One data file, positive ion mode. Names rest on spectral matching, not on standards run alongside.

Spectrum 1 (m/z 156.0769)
81.0464,10 82.0520,13 83.0611,42[C4H7N2+ from *Cc1c[nH]cn1] 84.0650,2 93.0448,43[C5H5N2+ (CH5NO2 lost)] 95.0602,11[C5H7N2+ (CH3NO2 lost)]
110.0718,100[C5H8N3+ histidine immonium] 111.0739,8
histidine, C6H9N3O2, [M+H]+, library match (level 2). SMILES n1c[nH]cc1CC(N)C(=O)O. Compound class: Organic acids and derivatives / Carboxylic acids and derivatives. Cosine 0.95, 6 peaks. Eluted at 0.2 min.

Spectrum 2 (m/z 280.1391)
84.0815,10[C5H10N+] 114.0913,9[C6H12NO+] 116.0705,8[C5H10NO2+] 130.0854,9[C6H12NO2+] 143.0582,9 150.0906,8[C9H12NO+]
154.0859,9[C8H12NO2+] 161.0679,16 196.0967,8[C10H14NO3+ (CH8O4 lost)] 198.1115,33 216.1230,100[C10H18NO4+ (CH2O2 + H2O lost)] 217.1263,9
244.1174,37[C11H18NO5+ (2 H2O lost)] 262.1283,25[C11H20NO6+ (H2O lost)]
Ion C11H22NO7+, likely [M+H]+ of C11H21NO7; structure open. Class: Carboxylic acids and derivatives. Estimated probability 0.98. Eluted at 0.3 min.
Candidates for C11H21NO7 [M+H]+, with the chance of each: 0.22 CC(C)C(NCC(=O)C(O)C(O)C(O)CO)C(=O)O; 0.20 N-(1-Deoxy-1-fructosyl)valine, CC(C)C(NCC1(O)OC(CO)C(O)C1O)C(=O)O; 0.19 N-(1-deoxy-fructopyranos-1-yl)-valine betaine, CC(C)C(NCC1(O)OCC(O)C(O)C1O)C(=O)O; 0.08 CC(C)C(NC(C=O)C(O)C(O)C(O)CO)C(=O)O; 0.31 none of these

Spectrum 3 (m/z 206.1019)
74.0238,13[C2H4NO2+] 79.0551,12[C6H7+] 81.0702,29[C6H9+] 87.0812,13[C5H11O+] 96.0437,7[C5H6NO+] 96.0809,35[C6H10N+]
106.0671,14 107.0482,10[C7H7O+ (CH9NO4 lost)] 114.0907,8[C6H12NO+ (C2H4O4 lost)] 124.0753,100[C7H10NO+ (CH6O4 lost)] 125.0596,26[C7H9O2+ (CH7NO3 lost)] 142.0865,66[C7H12NO2+ (CH2O2 + H2O lost)]
160.0969,9[C7H14NO3+ (CH2O2 lost)] 170.0782,9
Composition C8H16NO5+; not identified further. Class: Carboxylic acids and derivatives. Estimated probability 1.00. Eluted at 0.4 min.

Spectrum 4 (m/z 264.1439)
86.0978,23 87.0325,14 98.0967,5[C6H12N+] 99.0450,5[C5H7O2+] 116.0716,6[C5H10NO2+] 128.1066,9[C7H14NO+]
131.0575,22 132.1019,18[C6H14NO2+] 182.1178,24[C10H16NO2+ (CH6O4 lost)] 200.1277,100[C10H18NO3+ (CH2O2 + H2O lost)] 201.1319,9 218.1382,5[C10H20NO4+ (CH2O2 lost)]
228.1249,18 246.1321,9
Ion C11H22NO6+, likely [M+H]+ of C11H21NO6; structure open. Class: Carboxylic acids and derivatives. Estimated probability 0.97. Eluted at 0.5 min.
Candidates for C11H21NO6 [M+H]+, with the chance of each: 0.19 CC(C)CC(NCC(=O)C(O)C(O)CO)C(=O)O; 0.16 CC(C)CC(NCC1(O)OCC(O)C1O)C(=O)O (in silico); 0.65 none of these

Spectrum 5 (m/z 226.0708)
91.0557,5 106.0648,10[C7H8N+] 119.0485,4[C8H7O+] 121.0293,6[C7H5O2+] 134.0595,29[C8H8NO+ (C2H4O4 lost)] 135.0437,4[C8H7O2+ (C2H5NO3 lost)]
144.0432,5 145.0283,6[C9H5O2+ (CH7NO3 lost)] 149.0225,21[C8H5O3+ (C2H7NO2 lost)] 162.0547,100[C9H8NO2+ (CH2O2 + H2O lost)] 163.0423,8 167.0337,46[C8H7O4+ (C2H5NO lost)]
180.0658,28[C9H10NO3+ (CH2O2 lost)] 209.0432,13
Ion C10H12NO5+, likely [M+H]+ of C10H11NO5; structure open. Class: Carboxylic acids and derivatives. Estimated probability 0.98. Eluted at 0.5 min.
Candidates for C10H11NO5 [M+H]+, with the chance of each: 0.50 3-carboxytyrosine, NC(Cc1ccc(O)c(C(=O)O)c1)C(=O)O; 0.50 none of these

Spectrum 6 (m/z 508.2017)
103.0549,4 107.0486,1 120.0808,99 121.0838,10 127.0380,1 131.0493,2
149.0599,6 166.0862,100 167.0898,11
No confident match or formula. Eluted at 0.6 min.

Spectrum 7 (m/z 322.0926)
70.0654,6[C4H8N+] 116.0703,15[C5H10NO2+] 146.0602,33[C9H8NO+] 149.9981,7 151.0406,5 162.0520,7
174.0556,5[C10H8NO2+] 179.0326,6 207.0285,100[C10H7O5+] 208.0334,11 214.0987,6 242.0792,5
258.1346,7 260.1008,6
Ion C15H16NO7+, likely [M+H]+ of C15H15NO7; structure open. Class: Carboxylic acids and derivatives. Estimated probability 0.93. Eluted at 1.0 min.

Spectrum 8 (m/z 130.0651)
77.0398,23 95.0491,24 102.0473,5[C8H6+•] 103.0536,51[C8H7+ (HCN lost)] 104.0582,5 105.0437,30
117.0565,5 128.0491,7 130.0657,100[C9H8N+ (precursor)]
[M+H]+ of Quinoline (C9H7N); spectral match. c1ccc2ncccc2c1 Ambiguous: Isoquinoline (c1ccc2cnccc2c1) fits too. Class: Organoheterocyclic compounds > Quinolines and derivatives. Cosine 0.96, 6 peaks. Eluted at 1.3 min.

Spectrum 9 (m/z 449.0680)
85.0293,4[C4H5O2+] 130.0650,100[C9H8N+ indolylmethyl (quinolinium)] 131.0691,9 149.0294,4 156.0679,8 162.0381,11[C9H8NS+]
173.0275,9[C7H9O3S+] 173.0709,4[C10H9N2O+] 174.0370,29[C10H8NS+] 175.0421,5 189.0475,6[C10H9N2S+] 190.0558,17[C10H10N2S+•]
207.0587,64[C10H11N2OS+] 208.0605,8
C16H20N2O9S2, seen as [M+H]+. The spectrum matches Indolylmethyl glucosinolate, O=S(=O)(O)ON=C(Cc1c[nH]c2ccccc12)SC1OC(CO)C(O)C(O)C1O (MSI level 2). (Organooxygen compounds). Eluted at 1.4 min.

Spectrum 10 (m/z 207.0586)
103.0546,4[C8H7+] 115.0542,4 117.0577,14[C8H7N+•] 118.0648,14[C8H8N+ (C2H3NOS lost)] 130.0652,100[C9H8N+ (CH3NOS lost)] 131.0682,9
132.0801,4[C9H10N+ (CHNOS lost)] 142.0647,3 143.0724,7 144.0789,5 146.0601,10[C9H8NO+ (CH3NS lost)] 156.0678,5
173.0290,17[C10H7NS+•] 174.0372,9
Composition C10H11N2OS+; not identified further. Estimated probability 0.93. Eluted at 1.4 min.

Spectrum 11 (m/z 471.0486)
130.0650,54[C9H8N+ indolylmethyl (quinolinium)] 131.0681,12 152.0489,6[C11H6N+] 185.0423,55 201.0349,6 203.0502,8
207.0589,11 209.0562,6[C9H9N2O4+] 213.0654,5[C12H9N2O2+] 229.0406,43 230.0461,8 391.0942,100[C16H20N2NaO6S+ (SO3 lost)]
392.0955,21 393.0945,7
[M+Na]+ of Indolylmethyl glucosinolate (C16H20N2O9S2); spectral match. O=S(=O)(O)ON=C(Cc1c[nH]c2ccccc12)SC1OC(CO)C(O)C(O)C1O. (Organic oxygen compounds / Organooxygen compounds). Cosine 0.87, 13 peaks. Eluted at 1.5 min.

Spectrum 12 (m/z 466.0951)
85.0298,3 130.0651,74[C9H8N+ indolylmethyl (quinolinium)] 131.0674,10 145.0484,4 149.0304,4 156.0689,4
162.0358,8 174.0361,16 189.0473,4[C10H9N2S+] 190.0554,11[C10H10N2S+•] 207.0584,100[C10H11N2OS+] 208.0608,15
209.0617,5 229.0401,3
Neutral formula C16H20N2O9S2 ([M+NH4]+); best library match Indolylmethyl glucosinolate, SMILES O=S(=O)(O)ON=C(Cc1c[nH]c2ccccc12)SC1OC(CO)C(O)C(O)C1O. Class: Organooxygen compounds. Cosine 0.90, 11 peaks. Eluted at 1.6 min.

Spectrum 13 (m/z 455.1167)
130.0618,5 177.0557,9 185.0430,5[C6H10NaO5+] 306.0807,5 317.0842,97[C11H18NaO9+] 318.0858,16
335.0957,100[C11H20NaO10+] 336.0986,11 455.1156,45[C18H24NaO12+ (precursor)]
Ion C18H24NaO12+, likely [M+Na]+ of C18H24O12; structure open. Class: Organooxygen compounds. Estimated probability 0.97. Eluted at 2.9 min.
Candidates for C18H24O12 [M+Na]+, with the chance of each: 0.14 O=C(OC1OC(COC2OCC(O)C(O)C2O)C(O)C(O)C1O)c1ccccc1O (in silico); 0.06 O=C(O)c1ccccc1OC1OC(COC2OCC(O)C(O)C2O)C(O)C(O)C1O (in silico); 0.80 none of these

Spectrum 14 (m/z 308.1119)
118.0652,5[C8H8N+] 130.0651,100[C9H8N+] 131.0686,11 146.0270,8 146.0606,4 156.0812,6[C11H10N+]
158.0610,14[C10H8NO+] 160.0765,6[C10H10NO+] 168.0801,6[C12H10N+] 172.0742,8 198.0923,4 226.0830,4
244.0966,14[C14H14NO3+ (CH2O2 + H2O lost)] 262.1035,5
Ion C15H18NO6+, likely [M+H]+ of C15H17NO6; structure open. Estimated probability 0.97. Eluted at 2.9 min.

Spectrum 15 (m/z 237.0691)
117.0568,9 130.0647,33[C9H8N+] 132.0439,29[C8H6NO+] 132.0806,15[C9H10N+] 145.0522,12[C9H7NO+•] 147.0688,43[C9H9NO+•]
148.0777,9 158.0729,15[C11H10O+•] 160.0761,100[C10H10NO+ (CH3NOS lost)] 161.0785,14 171.0558,9[C10H7N2O+ (CH6OS lost)] 188.0144,12
203.0366,8 204.0473,14
Ion C11H13N2O2S+, likely [M+H]+ of C11H12N2O2S; structure open. Class: Indoles and derivatives. Estimated probability 0.97. Eluted at 2.9 min.

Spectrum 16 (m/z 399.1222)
85.0294,2 130.0654,3 131.0497,4 132.0455,2 132.0803,3 147.0680,14[C9H9NO+•]
158.0712,2 160.0758,100[C10H10NO+] 161.0792,10 186.0779,6 203.0405,5 204.0470,9[C11H10NOS+]
220.0667,3 237.0692,12[C11H13N2O2S+]
Ion C17H23N2O7S+, likely [M+H]+ of C17H22N2O7S; structure open. Estimated probability 0.97. Eluted at 2.9 min.
Candidates for C17H22N2O7S [M+H]+, with the chance of each: 0.49 COc1cccc2[nH]cc(CC(=NO)SC3OC(CO)C(O)C(O)C3O)c12; 0.51 none of these

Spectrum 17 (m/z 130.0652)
77.0395,15[C6H5+ (C3H3N lost)] 78.0433,2 95.0493,22 96.0530,2 102.0468,6[C8H6+•] 103.0548,48[C8H7+ (HCN lost)]
104.0573,6 105.0445,40 106.0474,3 128.0491,12 130.0653,100[C9H8N+ (precursor)]
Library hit: Quinoline; C9H7N; [M+H]+; c1ccc2ncccc2c1. The isomer Isoquinoline (c1ccc2cnccc2c1) fits about as well. Compound class: Organoheterocyclic compounds / Quinolines and derivatives. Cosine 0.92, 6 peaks. Eluted at 3.2 min.

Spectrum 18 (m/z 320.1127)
130.0651,100[C9H8N+] 131.0693,10 154.0655,11[C11H8N+] 168.0784,2 182.0593,24[C12H8NO+] 183.0653,4
184.0758,3 194.0626,2 196.0786,3 210.0552,5[C13H8NO2+] 222.0538,2 224.0710,2
242.0809,7[C14H12NO3+ (C2H6O3 lost)] 243.0863,2
Ion C16H18NO6+, likely [M+H]+ of C16H17NO6; structure open. Estimated probability 0.95. Eluted at 3.4 min.

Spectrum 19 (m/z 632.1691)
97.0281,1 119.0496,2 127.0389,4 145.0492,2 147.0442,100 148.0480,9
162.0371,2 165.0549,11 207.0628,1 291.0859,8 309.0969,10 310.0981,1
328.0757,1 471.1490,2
Not annotated. Eluted at 3.4 min.

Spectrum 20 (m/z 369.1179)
69.0366,2 91.0551,3 119.0495,19[C8H7O+] 127.0364,2 147.0437,36[C9H7O2+] 148.0485,3
157.0425,3 175.0392,82[C10H7O3+] 176.0422,8 179.0685,4 207.0281,2 207.0652,100[C11H11O4+]
208.0676,9
Composition C17H21O9+; not identified further. Class: Cinnamic acids and derivatives. Estimated probability 1.00. Eluted at 3.4 min.

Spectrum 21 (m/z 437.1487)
76.0226,12 116.0164,7[C4H6NOS+] 130.0651,100[C9H8N+ indolylmethyl (quinolinium)] 131.0683,10 142.0322,7[C6H8NOS+] 144.0112,9[C5H6NO2S+]
162.0220,53[C5H8NO3S+ from *C(CS)C(=O)NCC(=O)O] 179.0485,77 180.0513,5 233.0592,30 245.0590,7 291.0649,6
308.0913,42 309.0943,5
[M+H]+ of C19H24N4O6S; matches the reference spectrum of O=C(O)CNC(=O)C(CS)NC(=O)CCC(NCc1c[nH]c2ccccc12)C(=O)O. Regioisomers cannot be ruled out by MS2. Eluted at 3.4 min.

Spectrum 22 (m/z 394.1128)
118.0666,3 130.0653,100[C9H8N+] 131.0686,10 156.0806,3 158.0603,10[C10H8NO+] 160.0761,4
171.0274,3 172.0753,4[C11H10NO+] 184.0757,3 198.0906,7[C13H12NO+] 226.0853,12[C14H12NO2+] 244.0965,6[C14H14NO3+]
330.0981,9[C17H16NO6+ (CH2O2 + H2O lost)] 348.1099,5
Ion C18H20NO9+, likely [M+H]+ of C18H19NO9; structure open. Estimated probability 0.97. Eluted at 3.5 min.

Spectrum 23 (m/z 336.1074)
117.0576,2 130.0654,23[C9H8N+] 131.0696,2 132.0812,10[C9H10N+] 133.0869,2 145.0521,2
148.0764,4[C9H10NO+] 158.0712,11 160.0754,100[C10H10NO+] 161.0797,11 169.0230,1
Composition C16H18NO7+; not identified further. Estimated probability 0.99. Eluted at 3.5 min.
Candidates for C16H17NO7 [M+H]+, with the chance of each: 0.42 COc1cccc2[nH]cc(CC3(O)C(=O)OC4C(O)COC43O)c12; 0.10 COn1cc(CC2(O)C(=O)OC3C(O)COC32O)c2ccccc21; 0.48 none of these

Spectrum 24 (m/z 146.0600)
65.0380,1 89.0383,4 90.0463,6 91.0549,100[C7H7+ (C2HNO lost)] 92.0577,9 116.0495,1
117.0574,65[C8H7N+•] 118.0648,71[C8H8N+ (CO lost)] 119.0688,6 144.0464,1 146.0598,2[C9H8NO+ (precursor)]
Composition C9H8NO+; not identified further. Estimated probability 1.00. Eluted at 3.6 min.

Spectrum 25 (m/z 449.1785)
107.0858,2 130.0646,5 135.0792,16 163.0743,10 181.0848,2 185.0419,2
203.0327,2 237.1128,3 255.1234,2 287.1252,100[C15H20NaO4+] 288.1284,22 289.1301,2
432.1223,1 449.1787,35[C21H30NaO9+ (precursor)]
Ion C21H30NaO9+, likely [M+Na]+ of C21H30O9; structure open. Estimated probability 0.95. Eluted at 3.6 min.

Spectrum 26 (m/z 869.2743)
127.0398,4[C6H7O3+] 175.0394,6[C10H7O3+] 177.0542,26[C10H9O3+] 178.0584,4 207.0655,100[C11H11O4+] 208.0682,12
225.0739,4 321.0976,5[C16H17O7+] 339.1067,11[C16H19O8+] 340.1120,2 351.1087,15[C17H19O8+] 352.1135,3
369.1182,28[C17H21O9+] 370.1216,6
Composition C39H49O22+; not identified further. Estimated probability 0.94. Eluted at 3.6 min.

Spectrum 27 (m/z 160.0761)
77.0407,11 89.0389,11[C7H5+ (C3H5NO lost)] 90.0465,13[C7H6+•] 95.0511,16 102.0463,26[C8H6+•] 103.0537,59[C8H7+ (C2H3NO lost)]
105.0440,19 117.0567,51[C8H7N+•] 128.0486,31[C9H6N+ (CH4O lost)] 129.0568,51[C9H7N+•] 130.0651,100[C9H8N+ (CH2O lost)] 131.0707,15
158.0720,16 160.0764,11
Composition C10H10NO+; not identified further. Class: Indoles and derivatives. Estimated probability 1.00. Eluted at 3.7 min.

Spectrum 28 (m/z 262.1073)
130.0657,74[C9H8N+] 131.0018,20 131.0491,9[C9H7O+] 131.0697,13 156.0811,17[C11H10N+] 158.0603,100[C10H8NO+]
170.0964,11[C12H12N+ (C2H4O4 lost)] 180.0799,19[C13H10N+ (CH6O4 lost)] 184.0751,40[C12H10NO+ (C2H6O3 lost)] 186.0544,28[C11H8NO2+ (C3H8O2 lost)] 198.0901,12 208.0728,12[C11H12O4+•]
216.1018,18[C13H14NO2+ (CH2O2 lost)] 226.0878,11
Formula C14H15NO4 ([M+H]+), rings plus double bonds: 8. No structure assigned. Eluted at 3.7 min.

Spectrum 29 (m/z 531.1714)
85.0292,2 97.0292,1 119.0490,2 127.0391,3 145.0497,1 147.0437,5[C9H7O2+]
175.0388,27[C10H7O3+] 176.0421,4 207.0652,100[C11H11O4+] 208.0689,13 209.0722,1 225.0760,3
351.1071,3 369.1186,2
Composition C23H31O14+; not identified further. Class: Cinnamic acids and derivatives. Estimated probability 1.00. Eluted at 3.8 min.

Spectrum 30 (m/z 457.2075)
107.0866,6 109.0642,5[C7H9O+] 121.1004,8[C9H13+] 127.0401,4 133.1014,100[C10H13+] 134.1037,9
135.0805,17[C9H11O+] 137.0961,81[C9H13O+] 138.0994,12 149.1323,18[C11H17+] 163.1489,4 173.1339,8
191.1437,45[C13H19O+] 192.1452,6
Composition C22H33O10+; not identified further. Class: Fatty Acyls. Estimated probability 0.98. Eluted at 3.9 min.

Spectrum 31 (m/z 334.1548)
130.0651,100[C9H8N+ indolylmethyl (quinolinium)] 131.0680,10 144.0811,47[C10H10N+] 145.0830,4 146.0586,5 159.0926,1[C10H11N2+ tryptophan immonium]
160.0776,2 174.0542,1 188.0707,11[C11H10NO2+ from *C(Cc1c[nH]c2ccccc12)C(=O)O] 189.0717,1 200.0706,1 217.0961,2
257.1065,3 258.1149,1
Level 2: C20H19N3O2 | [M+H]+ | O=C(O)C(Cc1c[nH]c2ccccc12)NCc1c[nH]c2ccccc12. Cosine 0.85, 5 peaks. Eluted at 3.9 min.

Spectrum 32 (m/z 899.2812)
130.0638,3 160.0768,7 175.0412,4 207.0654,100[C11H11O4+] 208.0684,18 209.0755,2
225.0758,7[C11H13O5+] 351.1048,18 369.1186,34[C17H21O9+] 370.1231,4 531.1736,4
Composition C40H51O23+; not identified further. Estimated probability 0.92. Eluted at 4.0 min.

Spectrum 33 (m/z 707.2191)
127.0393,5[C6H7O3+] 145.0307,2 147.0441,3 175.0392,14[C10H7O3+] 176.0435,2 177.0547,34[C10H9O3+]
178.0575,4 207.0652,100[C11H11O4+] 208.0690,12 225.0740,3 321.0955,2 339.1050,3
351.1082,8[C17H19O8+] 369.1178,6[C17H21O9+]
Composition C33H39O17+; not identified further. Class: Cinnamic acids and derivatives. Estimated probability 0.96. Eluted at 4.2 min.
Candidates for C33H40O18 [M+H-H2O]+, with the chance of each: 0.06 2-Feruloyl-1-sinapoylgentiobiose, COc1cc(C=CC(=O)OC2C(OC(=O)C=Cc3cc(OC)c(O)c(OC)c3)OC(COC3OC(CO)C(O)C(O)C3O)C(O)C2O)ccc1O; 0.04 Arillanin A, COc1cc(C=CC(=O)OC2C(O)C(CO)OC2(CO)OC2OC(COC(=O)C=Cc3cc(OC)c(O)c(OC)c3)C(O)C(O)C2O)ccc1O; 0.03 COc1cc(C=CC(=O)OC2C(O)C(CO)OC(OC3(CO)OC(COC(=O)C=Cc4cc(OC)c(O)c(OC)c4)C(O)C3O)C2O)ccc1O; 0.87 none of these

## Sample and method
Source given for the study: food metagenome
Acquired on: maXis
Preparation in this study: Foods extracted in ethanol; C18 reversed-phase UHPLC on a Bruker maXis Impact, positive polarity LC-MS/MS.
This injection: dose: 10x dilution; material: food; method: C18 RP-UHPLC, positive mode, maXis Impact; extract: ethanol
Study: FOOD Project - Plate 1
Keywords: Global FoodOmics, plate_1, simple and complex
